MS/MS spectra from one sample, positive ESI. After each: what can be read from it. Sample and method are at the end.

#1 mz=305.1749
129.018 (100, C5H5O4+ (loss of C13H20)), 159.066 (41, C7H11O4+ (loss of C11H14)), 185.081 (40, C9H13O4+ (loss of C9H12)), 258.964 (35), 258.928 (29), 240.954 (22), 240.918 (21), 286.959 (21), 273.149 (12, C17H21O3+ (loss of CH4O)), 196.928 (12), 214.938 (12), 227.144 (10, C16H19O+ (loss of C2H6O3)), 305.176 (9, precursor), 255.138 (9, C17H19O2+ (loss of CH6O2)), 157.014 (7), 185.133 (7, C14H17+ (loss of C4H8O4)), 245.154 (7, C16H21O2+ (loss of C2H4O2)), 209.133 (7, C16H17+ (loss of C2H8O4)), 287.164 (6, C18H23O3+ (loss of H2O)), 145.101 (6), 139.003 (6), 213.128 (5, C15H17O+ (loss of C3H8O3)), 157.102 (5, C12H13+ (loss of C6H12O4)), 230.934 (5), 199.148 (4, C15H19+ (loss of C3H6O4)), 143.086 (4, C11H11+ (loss of C7H14O4)), 131.086 (4)
ID: Ion formula C18H25O4+; adduct and structure open. Another ion of the same compound would help confirm this. (p = 0.97). RT = 0.5 min

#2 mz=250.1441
250.144 (100, precursor), 138.055 (18, C7H8NO2+ (loss of C7H12O)), 126.055 (11, C6H8NO2+ (loss of C8H12O)), 232.096 (7), 168.066 (6, C8H10NO3+ (loss of C6H10)), 218.103 (5), 204.102 (4, C12H14NO2+ (loss of C2H6O)), 232.135 (4), 111.044 (4, C6H7O2+ (loss of C8H13NO)), 140.071 (3, C7H10NO2+ (loss of C7H10O)), 84.044 (3, C4H6NO+ (loss of C10H14O2)), 98.060 (3, C5H8NO+ (loss of C9H12O2)), 186.076 (3), 105.070 (3, C8H9+ (loss of C6H11NO3)), 96.045 (2, C5H6NO+ (loss of C9H14O2)), 141.055 (2, C7H9O3+ (loss of C7H11N)), 158.081 (2, C7H12NO3+ (loss of C7H8)), 222.114 (2), 100.112 (2, C6H14N+ (loss of C8H6O3)), 113.060 (2, C6H9O2+ (loss of C8H11NO)), 200.092 (2), 232.059 (1), 156.066 (1, C7H10NO3+ (loss of C7H10)), 150.056 (1, C8H8NO2+ (loss of C6H12O)), 144.066 (1, C6H10NO3+ (loss of C8H10)), 182.082 (1, C9H12NO3+ (loss of C5H8)), 97.029 (1, C5H5O2+ (loss of C9H15NO)), 188.107 (1, C12H14NO+ (loss of C2H6O2))
ID: Ion formula C14H20NO3+; adduct and structure open. (p = 0.99). RT = 1.2 min

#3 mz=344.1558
85.029 (100, C4H5O2+), 127.039 (95, C6H7O3+), 145.050 (94, C6H9O4+ (loss of C6H17NO6)), 97.029 (92, C5H5O2+), 133.050 (77, C5H9O4+), 163.060 (64, C6H11O5+ (loss of C6H15NO5)), 115.039 (60, C5H7O3+), 91.039 (18, C3H7O3+), 87.044 (17, C4H7O2+), 326.082 (14), 150.077 (13), 241.070 (13), 295.103 (12, C11H19O9+ (loss of CH7NO)), 109.029 (11, C6H5O2+), 187.061 (11, C8H11O5+ (loss of C4H15NO5)), 99.044 (10, C5H7O2+), 246.186 (10), 326.124 (9), 259.082 (8, C11H15O7+ (loss of CH11NO3)), 117.055 (8, C5H9O3+), 269.060 (8), 103.039 (7, C4H7O3+), 81.034 (7, C5H5O+), 129.055 (5, C6H9O3+), 205.072 (4), 197.040 (4), 223.060 (4)
ID: C12H26NO10+; most likely C12H22O10 as [M+NH4]+. No structure assigned. Likely class: Organooxygen compounds. (p = 0.99). RT = 0.9 min

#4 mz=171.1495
171.149 (100, precursor), 89.071 (48, C3H9N2O+ (loss of C6H10)), 157.013 (12), 83.086 (8, C6H11+ (loss of C3H8N2O)), 111.044 (5), 153.139 (3, C9H17N2+ (loss of H2O)), 81.070 (2, C6H9+ (loss of C3H10N2O)), 153.055 (2), 139.003 (2), 83.049 (2, C5H7O+ (loss of C4H12N2))
ID: C9H19N2O+; most likely C9H18N2O as [M+H]+. No structure assigned. (p = 0.93). RT = 0.9 min

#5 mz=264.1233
264.124 (100, precursor), 246.112 (9, C14H16NO3+ (loss of H2O)), 126.055 (3, C6H8NO2+ (loss of C8H10O2)), 138.055 (3, C7H8NO2+ (loss of C7H10O2)), 220.133 (3, C13H18NO2+ (loss of CO2)), 202.123 (3, C13H16NO+ (loss of CH2O3)), 218.119 (2, C13H16NO2+ (loss of CH2O2)), 144.066 (2, C6H10NO3+ (loss of C8H8O)), 127.039 (2, C6H7O3+ (loss of C8H11NO)), 129.019 (2, C5H5O4+ (loss of C9H13N)), 246.151 (2), 110.060 (2, C6H8NO+ (loss of C8H10O3)), 190.087 (2, C11H12NO2+ (loss of C3H6O2)), 84.045 (2, C4H6NO+ (loss of C10H12O3)), 109.029 (2, C6H5O2+ (loss of C8H13NO2)), 142.087 (2, C7H12NO2+ (loss of C7H6O2)), 128.071 (1, C6H10NO2+ (loss of C8H8O2)), 186.085 (1), 204.102 (1, C12H14NO2+ (loss of C2H4O2)), 111.044 (1, C6H7O2+ (loss of C8H11NO2)), 228.103 (1, C14H14NO2+ (loss of 2 H2O)), 140.071 (1, C7H10NO2+ (loss of C7H8O2)), 170.082 (1, C8H12NO3+ (loss of C6H6O)), 246.075 (1), 178.086 (1, C10H12NO2+ (loss of C4H6O2)), 176.107 (1, C11H14NO+ (loss of C3H4O3)), 125.060 (1, C7H9O2+ (loss of C7H9NO2)), 232.118 (1)
ID: Ion formula C14H18NO4+; adduct and structure open. (p = 1.00). RT = 1.6 min

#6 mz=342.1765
75.044 (100, C3H7O2+), 85.029 (26, C4H5O2+), 129.055 (24, C6H9O3+), 111.044 (22, C6H7O2+), 239.092 (15, C12H15O5+ (loss of CH13NO4)), 83.049 (14, C5H7O+), 147.065 (13, C6H11O4+ (loss of C7H17NO5)), 101.060 (11, C5H9O2+), 183.066 (5, C9H11O4+ (loss of C4H17NO5)), 127.039 (5, C6H7O3+), 87.044 (4, C4H7O2+), 97.029 (4, C5H5O2+)
ID: C13H28NO9+; most likely C13H24O9 as [M+NH4]+. No structure assigned. Likely class: Organooxygen compounds. (p = 0.99). RT = 0.9 min

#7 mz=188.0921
128.071 (100, C6H10NO2+ (loss of C2H4O2)), 146.081 (75, C6H12NO3+ (loss of C2H2O)), 114.055 (43, C5H8NO2+ (loss of C3H6O2)), 156.066 (42, C7H10NO3+ (loss of CH4O)), 84.045 (26, C4H6NO+ (loss of C4H8O3)), 188.092 (24, precursor), 86.060 (20, C4H8NO+ (loss of C4H6O3)), 96.045 (19, C5H6NO+ (loss of C3H8O3)), 111.044 (16, C6H7O2+ (loss of C2H7NO2)), 170.081 (11, C8H12NO3+ (loss of H2O)), 126.055 (11, C6H8NO2+ (loss of C2H6O2)), 106.087 (10, C4H12NO2+ (loss of C4H2O2)), 129.055 (10, C6H9O3+ (loss of C2H5NO)), 83.049 (8, C5H7O+ (loss of C3H7NO3)), 170.052 (7), 142.087 (6, C7H12NO2+ (loss of CH2O2)), 101.060 (6, C5H9O2+ (loss of C3H5NO2)), 84.081 (6, C5H10N+ (loss of C3H4O4)), 170.117 (6), 98.060 (6, C5H8NO+ (loss of C3H6O3)), 110.061 (5, C6H8NO+ (loss of C2H6O3)), 88.076 (4, C4H10NO+ (loss of C4H4O3)), 99.044 (4, C5H7O2+ (loss of C3H7NO2)), 85.028 (4, C4H5O2+ (loss of C4H9NO2))
ID: Ion formula C8H14NO4+; adduct and structure open. Likely class: Organooxygen compounds. (p = 1.00). RT = 1.6 min

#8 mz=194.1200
194.118 (100, precursor), 135.044 (53, C8H7O2+ (loss of C3H9N)), 127.039 (14), 99.044 (12, C5H7O2+ (loss of C6H9N)), 85.029 (11, C4H5O2+ (loss of C7H11N)), 107.049 (5, C7H7O+ (loss of C4H9NO)), 129.055 (4), 159.065 (4), 145.050 (4), 97.029 (3, C5H5O2+ (loss of C6H11N))
ID: Ion formula C11H16NO2+; adduct and structure open. (p = 0.91). RT = 0.9 min

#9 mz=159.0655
159.066 (100, precursor), 99.044 (51, C5H7O2+ (loss of C2H4O2)), 97.029 (34, C5H5O2+ (loss of C2H6O2)), 85.029 (26, C4H5O2+ (loss of C3H6O2)), 127.039 (20, C6H7O3+ (loss of CH4O)), 117.055 (16, C5H9O3+ (loss of C2H2O)), 113.060 (14, C6H9O2+ (loss of CH2O2)), 128.951 (14), 123.008 (13), 100.076 (12), 81.034 (12, C5H5O+ (loss of C2H6O3)), 146.961 (9), 99.008 (8, C4H3O3+ (loss of C3H8O)), 97.065 (8, C6H9O+ (loss of CH2O3)), 135.946 (8), 114.055 (8), 90.015 (8), 141.055 (7, C7H9O3+ (loss of H2O)), 95.013 (6, C5H3O2+ (loss of C2H8O2)), 141.019 (5), 113.023 (5, C5H5O3+ (loss of C2H6O)), 111.044 (5, C6H7O2+ (loss of CH4O2)), 109.029 (5, C6H5O2+ (loss of CH6O2)), 81.070 (5, C6H9+ (loss of CH2O4)), 90.948 (5), 131.086 (5), 95.085 (4), 95.049 (4, C6H7O+ (loss of CH2O2 + H2O))
ID: Ion formula C7H11O4+; adduct and structure open. (p = 1.00). RT = 1.0 min

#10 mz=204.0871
138.055 (100, C7H8NO2+ (loss of CH6O3)), 126.055 (36, C6H8NO2+ (loss of C2H6O3)), 144.066 (36, C6H10NO3+ (loss of C2H4O2)), 142.086 (22, C7H12NO2+ (loss of CH2O3)), 84.045 (14, C4H6NO+ (loss of C4H8O4)), 168.066 (14, C8H10NO3+ (loss of 2 H2O)), 96.044 (10, C5H6NO+ (loss of C3H8O4)), 98.060 (10, C5H8NO+ (loss of C3H6O4)), 186.076 (9, C8H12NO4+ (loss of H2O)), 204.087 (5, precursor), 97.029 (5, C5H5O2+ (loss of C3H9NO3)), 85.029 (4, C4H5O2+ (loss of C4H9NO3))
ID: Ion formula C8H14NO5+; adduct and structure open. Possibly formed in the source. (p = 1.00). RT = 0.8 min

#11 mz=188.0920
128.071 (100, C6H10NO2+ (loss of C2H4O2)), 84.045 (37, C4H6NO+ (loss of C4H8O3)), 111.044 (37, C6H7O2+ (loss of C2H7NO2)), 126.055 (24, C6H8NO2+ (loss of C2H6O2)), 170.081 (21, C8H12NO3+ (loss of H2O)), 188.092 (19, precursor), 85.029 (16, C4H5O2+ (loss of C4H9NO2)), 83.049 (14, C5H7O+ (loss of C3H7NO3)), 110.060 (9, C6H8NO+ (loss of C2H6O3)), 129.055 (8, C6H9O3+ (loss of C2H5NO)), 146.081 (7, C6H12NO3+ (loss of C2H2O)), 86.060 (6, C4H8NO+ (loss of C4H6O3)), 152.071 (6, C8H10NO2+ (loss of 2 H2O)), 82.065 (6, C5H8N+ (loss of C3H6O4)), 114.055 (5, C5H8NO2+ (loss of C3H6O2))
ID: Ion formula C8H14NO4+; adduct and structure open. Possibly formed in the source. (p = 1.00). RT = 1.0 min

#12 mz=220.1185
128.071 (100, C6H10NO2+ (loss of C3H8O3)), 170.081 (98, C8H12NO3+ (loss of CH6O2)), 111.044 (61, C6H7O2+ (loss of C3H11NO3)), 126.055 (33, C6H8NO2+ (loss of C3H10O3)), 188.091 (31, C8H14NO4+ (loss of CH4O)), 84.045 (25, C4H6NO+ (loss of C5H12O4)), 83.049 (23, C5H7O+ (loss of C4H11NO4)), 110.060 (21, C6H8NO+ (loss of C3H10O4)), 85.029 (19, C4H5O2+ (loss of C5H13NO3)), 88.076 (18, C4H10NO+ (loss of C5H8O4)), 152.071 (12, C8H10NO2+ (loss of CH8O3)), 142.086 (11, C7H12NO2+ (loss of C2H6O3)), 86.060 (10, C4H8NO+ (loss of C5H10O4)), 129.055 (10, C6H9O3+ (loss of C3H9NO2)), 82.065 (9, C5H8N+ (loss of C4H10O5)), 114.055 (8, C5H8NO2+ (loss of C4H10O3)), 146.081 (8, C6H12NO3+ (loss of C3H6O2)), 202.107 (7, C9H16NO4+ (loss of H2O)), 100.076 (7, C5H10NO+ (loss of C4H8O4)), 98.060 (7, C5H8NO+ (loss of C4H10O4)), 174.094 (7), 87.044 (6, C4H7O2+ (loss of C5H11NO3)), 99.044 (6, C5H7O2+ (loss of C4H11NO3)), 113.060 (6, C6H9O2+ (loss of C3H9NO3)), 156.066 (6, C7H10NO3+ (loss of C2H8O2)), 97.029 (6, C5H5O2+ (loss of C4H13NO3))
ID: C9H18NO5+; most likely C9H17NO5 as [M+H]+. No structure assigned. Likely class: Organooxygen compounds. (p = 0.99). RT = 1.0 min

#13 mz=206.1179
206.118 (100, precursor), 118.086 (3, C5H12NO2+ (loss of C7H4)), 86.060 (2, C4H8NO+ (loss of C8H8O)), 188.107 (2, C12H14NO+ (loss of H2O)), 174.113 (2), 116.053 (2), 146.060 (2, C9H8NO+ (loss of C3H8O)), 112.076 (1, C6H10NO+ (loss of C6H6O)), 160.112 (1, C11H14N+ (loss of CH2O2)), 156.102 (1, C8H14NO2+ (loss of C4H2)), 160.076 (1, C10H10NO+ (loss of C2H6O)), 146.096 (1, C10H12N+ (loss of C2H4O2)), 188.070 (1), 156.066 (1), 178.122 (1, C11H16NO+ (loss of CO)), 142.086 (1, C7H12NO2+ (loss of C5H4)), 164.071 (1, C9H10NO2+ (loss of C3H6)), 146.081 (1), 99.044 (1, C5H7O2+ (loss of C7H9N)), 114.055 (1, C5H8NO2+ (loss of C7H8)), 178.086 (1, C10H12NO2+ (loss of C2H4)), 146.045 (1)
ID: Ion formula C12H16NO2+; adduct and structure open. (p = 0.96). RT = 1.3 min

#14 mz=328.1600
97.029 (100, C5H5O2+), 115.039 (58, C5H7O3+), 75.044 (51, C3H7O2+), 169.050 (51, C8H9O4+ (loss of C4H17NO5)), 85.029 (46, C4H5O2+), 129.055 (35, C6H9O3+ (loss of C6H17NO6)), 111.044 (30, C6H7O2+), 225.076 (24, C11H13O5+ (loss of CH13NO4)), 83.049 (24, C5H7O+), 87.044 (24, C4H7O2+), 243.086 (18, C11H15O6+ (loss of CH11NO3)), 147.065 (18, C6H11O4+ (loss of C6H15NO5)), 133.050 (18, C5H9O4+ (loss of C7H17NO5)), 159.066 (16, C7H11O4+ (loss of C5H15NO5)), 101.060 (10, C5H9O2+), 117.055 (7, C5H9O3+), 99.044 (7, C5H7O2+), 127.039 (5, C6H7O3+), 150.077 (5, C5H12NO4+ (loss of C7H14O5)), 139.040 (4, C7H7O3+ (loss of C5H19NO6)), 261.098 (4, C11H17O7+ (loss of CH9NO2))
ID: C12H26NO9+; most likely C12H22O9 as [M+NH4]+. No structure assigned. Likely class: Organooxygen compounds. (p = 0.96). RT = 1.0 min

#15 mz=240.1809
195.123 (100, C8H19O5+ (loss of C2H7N)), 89.060 (45, C4H9O2+ (loss of C6H17NO3)), 133.086 (29), 99.044 (15, C5H7O2+ (loss of C5H19NO3)), 159.066 (9), 107.071 (7, C4H11O3+ (loss of C6H15NO2)), 177.113 (6, C8H17O4+ (loss of C2H9NO)), 151.097 (6, C6H15O4+ (loss of C4H11NO)), 222.149 (6), 208.059 (6), 127.039 (5), 194.082 (5), 111.044 (4, C6H7O2+ (loss of C4H19NO3)), 222.114 (4), 141.055 (4), 194.118 (4)
ID: C10H26NO5+; most likely C10H22O5 as [M+NH4]+. No structure assigned. Likely class: Organooxygen compounds. (p = 0.90). RT = 1.4 min.
Possible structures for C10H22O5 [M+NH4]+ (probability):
  3,6,9,12-Tetraoxatetradecan-1-ol, CCOCCOCCOCCOCCO 43%
  other 57%

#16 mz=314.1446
133.050 (100, C5H9O4+ (loss of C6H15NO5)), 115.039 (63, C5H7O3+ (loss of C6H17NO6)), 97.029 (56, C5H5O2+), 85.029 (25, C4H5O2+), 229.071 (15, C10H13O6+ (loss of CH11NO3)), 211.060 (15, C10H11O5+ (loss of CH13NO4)), 265.092 (13, C10H17O8+ (loss of CH7NO)), 247.081 (9, C10H15O7+ (loss of CH9NO2)), 87.044 (8, C4H7O2+), 136.062 (7), 103.039 (7, C4H7O3+), 169.050 (6, C8H9O4+ (loss of C3H15NO5)), 127.040 (6, C6H7O3+ (loss of C5H17NO6)), 157.050 (5, C7H9O4+ (loss of C4H15NO5)), 150.077 (4, C5H12NO4+ (loss of C6H12O5))
ID: C11H24NO9+; most likely C11H20O9 as [M+NH4]+. No structure assigned. (p = 0.98). RT = 0.9 min

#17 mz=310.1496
158.082 (100, C7H12NO3+ (loss of C5H12O5)), 218.103 (55, C9H16NO5+ (loss of C3H8O3)), 148.097 (36, C6H14NO3+ (loss of C6H10O5)), 103.039 (23, C4H7O3+), 144.066 (19, C6H10NO3+ (loss of C6H14O5)), 130.086 (16, C6H12NO2+ (loss of C6H12O6)), 75.044 (15, C3H7O2+), 129.055 (9, C6H9O3+ (loss of C6H15NO5)), 85.029 (9, C4H5O2+), 98.060 (7, C5H8NO+), 116.071 (7, C5H10NO2+ (loss of C7H14O6)), 111.044 (6, C6H7O2+ (loss of C6H17NO6)), 101.060 (4, C5H9O2+)
ID: C12H24NO8+; most likely C12H23NO8 as [M+H]+. No structure assigned. (p = 0.91). RT = 1.0 min.
Possible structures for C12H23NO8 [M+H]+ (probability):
  COC1OC(CC2(CO)NCC(O)C2O)C(O)C(O)C1O 7%
  COC1OC(CN2CC(O)C(O)C2CO)C(O)C(O)C1O 5%
  other 88%

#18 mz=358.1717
85.029 (100, C4H5O2+), 75.044 (87, C3H7O2+), 127.039 (67, C6H7O3+), 145.050 (57, C6H9O4+), 163.061 (52, C6H11O5+ (loss of C7H17NO5)), 97.029 (51, C5H5O2+), 129.055 (44, C6H9O3+), 111.044 (35, C6H7O2+), 83.049 (28, C5H7O+), 87.044 (28, C4H7O2+), 91.039 (26, C3H7O3+), 147.066 (24, C6H11O4+), 99.044 (14, C5H7O2+), 101.060 (14, C5H9O2+), 177.076 (13, C7H13O5+ (loss of C6H15NO5)), 255.087 (12, C12H15O6+ (loss of CH13NO4)), 115.039 (11, C5H7O3+), 159.066 (11, C7H11O4+ (loss of C6H17NO6)), 133.050 (9, C5H9O4+), 117.055 (8, C5H9O3+), 141.055 (7, C7H9O3+), 150.078 (7), 201.076 (6), 109.029 (6, C6H5O2+), 291.107 (5, C12H19O8+ (loss of CH9NO2)), 273.097 (5, C12H17O7+ (loss of CH11NO3))
ID: C13H28NO10+; most likely C13H24O10 as [M+NH4]+. No structure assigned. (p = 1.00). RT = 0.9 min

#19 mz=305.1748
129.018 (100, C5H5O4+ (loss of C13H20)), 185.081 (38, C9H13O4+ (loss of C9H12)), 273.148 (11, C17H21O3+ (loss of CH4O)), 255.138 (10, C17H19O2+ (loss of CH6O2)), 227.144 (9, C16H19O+ (loss of C2H6O3)), 157.014 (8), 139.003 (6), 209.133 (5, C16H17+ (loss of C2H8O4)), 157.101 (4, C12H13+ (loss of C6H12O4)), 213.128 (4, C15H17O+ (loss of C3H8O3)), 245.153 (4, C16H21O2+ (loss of C2H4O2)), 287.164 (4, C18H23O3+ (loss of H2O)), 143.086 (4, C11H11+ (loss of C7H14O4))
ID: Ion formula C18H25O4+; adduct and structure open. Another ion of the same compound would help confirm this. (p = 0.95). RT = 1.1 min

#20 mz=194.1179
194.118 (100, precursor), 135.044 (53, C8H7O2+ (loss of C3H9N)), 127.039 (10), 107.049 (4, C7H7O+ (loss of C4H9NO)), 85.029 (4, C4H5O2+ (loss of C7H11N)), 145.050 (3), 99.044 (2, C5H7O2+ (loss of C6H9N))
ID: Ion formula C11H16NO2+; adduct and structure open. (p = 1.00). RT = 1.0 min

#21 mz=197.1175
179.107 (100, C11H15O2+ (loss of H2O)), 197.117 (89, precursor), 135.117 (46, C10H15+ (loss of CH2O3)), 107.086 (39, C8H11+ (loss of C3H6O3)), 133.101 (38, C10H13+ (loss of CH2O2 + H2O)), 137.060 (28, C8H9O2+ (loss of C3H8O)), 137.096 (24, C9H13O+ (loss of C2H4O2)), 161.096 (24, C11H13O+ (loss of 2 H2O)), 95.049 (21, C6H7O+ (loss of C5H10O2)), 141.055 (18), 109.101 (14, C8H13+ (loss of C3H4O3)), 93.070 (14, C7H9+ (loss of C4H8O3)), 95.086 (14, C7H11+ (loss of C4H6O3)), 105.070 (13, C8H9+ (loss of C3H8O3)), 119.086 (13, C9H11+ (loss of C2H6O3)), 151.076 (12, C9H11O2+ (loss of C2H6O)), 109.065 (12, C7H9O+ (loss of C4H8O2)), 179.034 (12), 151.112 (11, C10H15O+ (loss of CH2O2)), 123.080 (10, C8H11O+ (loss of C3H6O2)), 165.091 (9), 91.054 (9, C7H7+ (loss of C4H10O3)), 81.070 (9, C6H9+ (loss of C5H8O3)), 151.040 (7), 87.044 (7), 179.070 (7), 150.951 (7), 79.054 (6, C6H7+ (loss of C5H10O3))
ID: Tentative: Loliolide (C11H16O3, [M+H]+), CC1(C)CC(O)CC2(C)OC(=O)C=C12, or a close isomer. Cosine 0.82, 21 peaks. RT = 0.8 min

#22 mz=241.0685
181.048 (100, C7H10NaO4+ (loss of C2H4O2)), 241.068 (78, precursor), 209.117 (70), 107.086 (65), 223.132 (63), 167.071 (56, C9H11O3+ (loss of H3NaO3)), 163.076 (54), 125.096 (52), 107.049 (49, C7H7O+ (loss of C2H7NaO5)), 205.122 (44), 181.086 (42), 191.106 (38), 121.101 (35), 135.081 (34), 93.070 (32, C7H9+ (loss of C2H5NaO6)), 163.113 (30), 149.096 (30), 81.070 (29, C6H9+ (loss of C3H5NaO6)), 177.092 (29), 145.101 (26), 181.123 (26), 223.097 (25), 149.060 (25, C9H9O2+ (loss of H5NaO4)), 121.065 (24, C8H9O+ (loss of CH5NaO5)), 139.076 (23, C8H11O2+ (loss of CH3NaO4)), 209.081 (23), 105.070 (23, C8H9+ (loss of CH5NaO6)), 109.065 (23, C7H9O+ (loss of C2H5NaO5))
ID: C9H14NaO6+; most likely C9H14O6 as [M+Na]+. No structure assigned. (p = 0.96). RT = 0.8 min

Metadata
Source given for the study: environmental samples
MS platform: Q Exactive
Extract: solid-phase extraction (PPL)
Material: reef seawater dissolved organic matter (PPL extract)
Setting: coral reef, Moorea
Project: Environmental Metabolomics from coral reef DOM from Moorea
